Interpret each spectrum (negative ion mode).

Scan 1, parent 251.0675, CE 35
107.0373:100[C6H5NO-•] 108.0452:17[C6H6NO-] 149.9811:8 149.9918:7 150.0045:7 150.0556:91[C8H8NO2-] 164.0591:7 194.0457:13[C9H8NO4- (C2H3NO lost)] 207.0774:77[C10H11N2O3- (CO2 lost)] 251.0675:18[C11H11N2O5- precursor]
Annotation?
Ion C11H11N2O5-, likely [M-H]- of C11H12N2O5; structure open. Likely class: Carboxylic acids and derivatives. Retention 388 s.
Ranked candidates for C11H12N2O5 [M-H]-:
- CC(=O)Nc1ccc(O)c(C(=O)NCC(=O)O)c1 (in silico), p=0.23
- other, p=0.77

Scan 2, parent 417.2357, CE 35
73.0404:37[C2H5N2O-] 103.0511:27[C3H7N2O2-] 130.0870:100[C6H12NO2-] 185.1652:18[C10H21N2O-] 211.1445:8[C11H19N2O2-] 229.1558:12[C11H21N2O3-] 242.1868:21[C12H24N3O2-] 343.1981:11[C15H27N4O5- (C3H6O2 lost)] 373.2090:85[C16H29N4O6- (C2H4O lost)] 417.2338:21[C18H33N4O7- precursor]
Identity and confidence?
Ion formula C18H33N4O7-; adduct and structure open. Likely class: Carboxylic acids and derivatives. Retention 404 s.

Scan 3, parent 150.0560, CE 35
107.0373:100[C6H5NO-•] 108.0450:8[C6H6NO- (C2H2O lost)] 132.0454:3 150.0557:75[C8H8NO2- precursor]
Best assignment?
Ion formula C8H8NO2-; adduct and structure open. Retention 405 s.

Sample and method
Sample origin: Homo sapiens
MS platform: Thermo Fusion Tribrid Orbitrap
Clinical group: ulcerative colitis
Material: colon biopsy
Treatment: after FMT-AID
This injection: factor: Post-FMT; sample source: Biopsy; chromatography: Reversed phase; ACQUITY UPLC CSH C18 (100 x 1 mm, 1.7 um)
Project: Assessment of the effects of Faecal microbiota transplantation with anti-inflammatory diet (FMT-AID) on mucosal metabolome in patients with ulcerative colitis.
